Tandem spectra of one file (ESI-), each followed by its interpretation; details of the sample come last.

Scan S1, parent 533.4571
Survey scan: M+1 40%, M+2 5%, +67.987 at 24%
{"mz_array": [61.987, 92.075, 255.233, 303.845, 321.842, 533.458], "intensity_array": [12, 26, 100, 11, 10, 49], "label": ["", "", "C16H31O2-", "", "", "precursor"]}
Which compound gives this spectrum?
The ion is C32H62NaO4-. This ion alone may not settle the call. Confidence 0.97. Observed at 9.1 min. Collision energy 24.

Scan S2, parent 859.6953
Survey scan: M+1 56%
{"mz_array": [158.975, 168.042, 168.110, 198.181, 211.187, 305.688, 361.232, 403.340, 601.850, 799.673, 800.676], "intensity_array": [20, 30, 20, 18, 20, 21, 24, 21, 23, 100, 39], "label": ["", "C4H11NO4P-", "", "", "", "", "", "C30H43-", "", "C46H92N2O6P-", ""]}
What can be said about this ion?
sphingomyelin; SM 42:1;O2; C47H95N2O6P; [M+HCOO]-. Sum composition; the individual chains are not resolved. Observed at 10.8 min. Collision energy 24.

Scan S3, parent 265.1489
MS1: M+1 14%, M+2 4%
{"mz_array": [79.957, 96.959, 265.148], "intensity_array": [1, 13, 100], "label": ["", "HO4S-", "precursor"]}
Annotation?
Dodecyl sulfate, CCCCCCCCCCCCOS(=O)(=O)O or a close isomer (C12H26O4S, [M-H]-). Likely class: Organic sulfuric acids and derivatives. Confidence 0.91. Observed at 4.8 min. Collision energy 24.
Ranked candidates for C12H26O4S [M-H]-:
  Dodecyl sulfate, CCCCCCCCCCCCOS(=O)(=O)O 0.91
  none of these 0.09

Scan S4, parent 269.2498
{"mz_array": [59.013, 61.987, 237.872, 267.235, 269.249], "intensity_array": [42, 8, 9, 14, 100], "label": ["C2H3O2-", "", "", "", "precursor"]}
Which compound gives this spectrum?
The ion is C17H33O2-. Confidence 0.99. Observed at 10.2 min. Collision energy 24.

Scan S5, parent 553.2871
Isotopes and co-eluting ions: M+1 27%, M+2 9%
{"mz_array": [96.959, 265.148, 265.178, 266.151, 309.712, 480.186, 553.283], "intensity_array": [3, 100, 4, 12, 2, 2, 13], "label": ["", "C12H25O4S-", "", "", "", "", "precursor"]}
What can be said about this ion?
The ion is C24H50NaO8S2-. This ion alone may not settle the call. Confidence 0.97. Observed at 4.8 min. Collision energy 24.

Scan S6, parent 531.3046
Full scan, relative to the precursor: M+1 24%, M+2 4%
{"mz_array": [65.014, 92.074, 132.069, 265.148, 266.152, 316.937, 365.090, 437.829], "intensity_array": [2, 8, 2, 100, 14, 3, 3, 3], "label": ["", "", "", "C12H25O4S-", "", "", "", ""]}
What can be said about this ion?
The ion is C24H51O8S2-. Likely class: Organic sulfuric acids and derivatives. This ion alone may not settle the call. Confidence 0.98. Observed at 4.8 min. Collision energy 24.

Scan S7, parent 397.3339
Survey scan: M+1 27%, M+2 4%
{"mz_array": [61.987, 81.033, 83.049, 84.052, 127.039, 192.141, 239.895, 246.249, 255.817, 311.169, 312.176, 313.174, 339.201, 397.331], "intensity_array": [6, 6, 100, 4, 6, 2, 3, 2, 2, 20, 2, 3, 4, 15], "label": ["", "", "C5H7O-", "", "C6H7O3-", "", "", "", "", "", "", "", "", "precursor"]}
Which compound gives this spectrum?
C24H45O4-; most likely C24H46O4 as [M-H]-. No structure assigned. Likely class: Fatty Acyls. Confidence 0.97. Observed at 10.9 min. Collision energy 24.
Ranked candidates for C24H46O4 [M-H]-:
  6-octadecoxy-6-oxohexanoic acid, CCCCCCCCCCCCCCCCCCOC(=O)CCCCC(=O)O 0.10
  6-(16-methylheptadecoxy)-6-oxohexanoic acid, CC(C)CCCCCCCCCCCCCCCOC(=O)CCCCC(=O)O 0.06
  6-(2-hexyldodecoxy)-6-oxohexanoic acid, CCCCCCCCCCC(CCCCCC)COC(=O)CCCCC(=O)O 0.03
  CC(CCC(COC(=O)CCCCC(=O)O)C(C)CC(C)(C)C)CC(C)(C)C 0.03
  none of these 0.78

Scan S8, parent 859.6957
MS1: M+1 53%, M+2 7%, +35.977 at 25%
{"mz_array": [92.072, 92.077, 168.042, 193.240, 223.068, 764.317, 797.656, 798.662, 799.673, 800.677], "intensity_array": [25, 29, 23, 19, 20, 26, 58, 46, 100, 34], "label": ["C3H10NO2-", "", "", "", "", "", "C46H90N2O6P-", "", "C46H92N2O6P-", ""]}
Best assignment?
Level 3: SM 42:1;O2 | C47H95N2O6P | [M+HCOO]-. Observed at 11.4 min. Collision energy 24.

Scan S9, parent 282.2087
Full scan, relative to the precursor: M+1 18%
{"mz_array": [59.012, 63.970, 92.074, 96.008, 97.016, 168.145, 239.201, 264.197, 282.209], "intensity_array": [13, 9, 11, 12, 44, 11, 20, 31, 100], "label": ["", "", "", "C4H2NO2-", "", "", "C15H27O2-", "C16H26NO2-", "precursor"]}
What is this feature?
The ion is C16H28NO3-. Confidence 0.98. Observed at 3.9 min. Collision energy 24.

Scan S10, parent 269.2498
{"mz_array": [53.904, 59.012, 237.872, 267.234, 269.249], "intensity_array": [6, 44, 9, 10, 100], "label": ["", "C2H3O2-", "", "", "precursor"]}
Identity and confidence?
C17H33O2-; most likely C17H34O2 as [M-H]-. No structure assigned. Confidence 0.97. Observed at 7.7 min. Collision energy 24.
Ranked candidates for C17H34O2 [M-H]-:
  17-hydroxyheptadecanal, O=CCCCCCCCCCCCCCCCCO 0.09
  heptadec-8-ene-1,2-diol, CCCCCCCCC=CCCCCCC(O)CO 0.05
  none of these 0.86

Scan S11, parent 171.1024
{"mz_array": [75.970, 78.958, 82.079, 89.023, 125.096, 127.112, 133.946, 153.091, 169.087, 171.102], "intensity_array": [9, 14, 8, 17, 12, 34, 8, 10, 10, 100], "label": ["", "", "", "", "C8H13O-", "C8H15O-", "", "C9H13O2-", "", "precursor"]}
Which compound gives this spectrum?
The ion is C9H15O3-. Confidence 0.91. Observed at 2.0 min. Collision energy 24.

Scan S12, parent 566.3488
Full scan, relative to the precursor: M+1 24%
{"mz_array": [51.020, 71.077, 74.075, 92.073, 127.101, 281.250, 363.161, 506.326, 507.334], "intensity_array": [13, 15, 15, 21, 15, 100, 18, 53, 25], "label": ["", "", "", "C3H10NO2-", "", "C18H33O2-", "C16H28O7P-", "C25H49NO7P-", ""]}
Which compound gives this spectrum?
LPC 18:1, C26H52NO7P, [M+HCOO]-; lysophosphatidylcholine by its class-specific fragments. Observed at 7.9 min. Collision energy 24.

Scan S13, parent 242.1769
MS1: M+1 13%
{"mz_array": [59.012, 61.039, 66.893, 138.124, 181.159, 224.166, 225.150, 226.153, 242.176], "intensity_array": [3, 1, 1, 1, 8, 2, 25, 4, 100], "label": ["", "", "", "", "C12H21O-", "C13H22NO2-", "C13H21O3-", "", "precursor"]}
Which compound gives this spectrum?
C13H24NO3-; most likely C13H25NO3 as [M-H]-. No structure assigned. Likely class: Fatty Acyls. Confidence 0.98. Observed at 1.7 min. Collision energy 24.
Ranked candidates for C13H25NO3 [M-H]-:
  13-amino-13-oxotridecanoic acid, NC(=O)CCCCCCCCCCCC(=O)O (in silico) 0.17
  none of these 0.83

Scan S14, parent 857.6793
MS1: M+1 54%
{"mz_array": [61.987, 168.043, 180.233, 260.203, 261.290, 408.820, 450.874, 518.540, 797.657, 798.660], "intensity_array": [13, 26, 10, 10, 10, 11, 12, 12, 100, 55], "label": ["", "C4H11NO4P-", "", "C17H26NO-", "", "", "", "", "C46H90N2O6P-", ""]}
What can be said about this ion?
Fragments are those of a sphingomyelin. Mass fits SM 42:2;O2, C47H93N2O6P, as [M+HCOO]-. Observed at 11.7 min. Collision energy 24.

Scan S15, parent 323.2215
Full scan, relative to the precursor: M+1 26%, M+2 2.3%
{"mz_array": [62.909, 235.062, 255.234, 256.237, 323.221], "intensity_array": [4, 6, 100, 18, 22], "label": ["", "", "C16H31O2-", "", "precursor"]}
What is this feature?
The ion is C17H32NaO4-. This ion alone may not settle the call. Confidence 0.91. Observed at 9.1 min. Collision energy 24.

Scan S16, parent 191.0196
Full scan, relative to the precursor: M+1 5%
{"mz_array": [59.013, 78.958, 85.028, 87.007, 91.029, 92.075, 111.008, 112.011, 129.018, 160.977, 191.019], "intensity_array": [8, 20, 21, 33, 3, 4, 100, 5, 7, 3, 25], "label": ["", "", "C4H5O2-", "C3H3O3-", "", "", "C5H3O3-", "", "C5H5O4-", "", "precursor"]}
Best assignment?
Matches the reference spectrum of Citric acid. Formula C6H8O7, ion [M-H]-, structure O=C(O)CC(O)(CC(=O)O)C(=O)O. Compound class: Organic acids and derivatives / Carboxylic acids and derivatives. Observed at 1.0 min. Collision energy 24.

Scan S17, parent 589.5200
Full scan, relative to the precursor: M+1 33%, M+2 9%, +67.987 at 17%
{"mz_array": [61.987, 72.939, 92.076, 283.265, 284.269, 520.555, 546.507, 589.521], "intensity_array": [11, 3, 8, 100, 15, 4, 4, 35], "label": ["", "", "", "C18H35O2-", "", "", "", "precursor"]}
Annotation?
The ion is C36H70NaO4-. This ion alone may not settle the call. Confidence 0.95. Observed at 10.3 min. Collision energy 24.

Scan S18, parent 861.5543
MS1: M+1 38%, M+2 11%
{"mz_array": [65.974, 90.003, 92.077, 168.043, 241.013, 281.249, 313.044, 396.721, 602.088, 635.687, 799.674, 800.668, 861.552], "intensity_array": [35, 42, 70, 70, 70, 100, 52, 48, 48, 47, 87, 81, 91], "label": ["", "", "", "", "", "C18H33O2-", "", "", "", "", "", "", "precursor"]}
Which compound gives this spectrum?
PI 18:1_18:1, C45H83O13P, [M-H]-; phosphatidylinositol by its class-specific fragments. Double-bond positions are not determined. Observed at 11.3 min. Collision energy 24.

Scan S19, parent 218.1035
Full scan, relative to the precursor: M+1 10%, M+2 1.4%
{"mz_array": [59.013, 71.013, 71.049, 78.958, 88.039, 89.042, 96.968, 146.081, 147.085, 198.918, 218.103], "intensity_array": [2, 8, 2, 12, 100, 3, 43, 42, 3, 6, 42], "label": ["", "C3H3O2-", "", "", "C3H6NO2-", "", "", "C6H12NO3-", "", "", "precursor"]}
Best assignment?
C9H16NO5-; most likely C9H17NO5 as [M-H]-. No structure assigned. Confidence 0.91. Observed at 1.0 min. Collision energy 24.

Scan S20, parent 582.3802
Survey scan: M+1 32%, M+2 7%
{"mz_array": [92.075, 130.072, 166.050, 167.954, 224.070, 236.221, 283.265, 284.269, 328.724, 425.269, 444.089, 508.340, 509.344], "intensity_array": [11, 10, 10, 11, 10, 10, 100, 20, 10, 11, 11, 72, 12], "label": ["", "", "", "", "C7H15NO5P-", "", "C18H35O2-", "", "", "", "", "C25H51NO7P-", ""]}
Which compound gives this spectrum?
Level 3: C26H54NO7P | [M+CH3COO]- | LPC 18:0 or isomer. Compound class: lysophosphatidylcholine. Observed at 8.9 min. Collision energy 24.

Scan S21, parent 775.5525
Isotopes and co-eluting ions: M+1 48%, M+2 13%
{"mz_array": [60.041, 61.987, 71.033, 92.072, 92.077, 281.248, 283.266, 509.039, 681.568, 775.545], "intensity_array": [17, 21, 16, 36, 40, 100, 34, 19, 21, 36], "label": ["", "", "", "", "", "C18H33O2-", "C18H35O2-", "", "C41H77O7-", "precursor"]}
What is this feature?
The ion is C42H80O10P-. Likely class: Glycerophospholipids. Confidence 0.99. Observed at 11.8 min. Collision energy 24.

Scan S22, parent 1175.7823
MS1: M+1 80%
{"mz_array": [83.013, 169.170, 177.985, 205.160, 479.269, 521.278, 739.445, 740.449, 751.438, 880.322, 915.599, 957.611, 958.617, 969.601, 1175.781], "intensity_array": [6, 5, 6, 61, 7, 51, 59, 21, 8, 7, 10, 89, 40, 16, 100], "label": ["C4H3O2-", "", "", "C14H21O-", "", "", "", "", "C44H63O10-", "", "C56H83O10-", "C58H85O11-", "", "", "precursor"]}
Annotation?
Tentative: Antioxidant 1010 (C73H108O12, [M-H]-), CC(C)(C)c1cc(CCC(=O)OCC(COC(=O)CCc2cc(C(C)(C)C)c(O)c(C(C)(C)C)c2)(COC(=O)CCc2cc(C(C)(C)C)c(O)c(C(C)(C)C)c2)COC(=O)CCc2cc(C(C)(C)C)c(O)c(C(C)(C)C)c2)cc(C(C)(C)C)c1O, or a close isomer. (Organic acids and derivatives / Carboxylic acids and derivatives). Observed at 11.7 min. Collision energy 24.

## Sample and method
Organism or sample type: Homo sapiens
Mass spectrometer: Thermo Q Exactive Orbitrap
Genotype: IFITM3 overexpression
Material: cultured cells
Strain: K562
Sample metadata: chromatography: Reversed phase; ACQUITY UPLC HSS T3 (150 x 2.1mm,1.8um); group: K562 Oe-IFITM3
Study: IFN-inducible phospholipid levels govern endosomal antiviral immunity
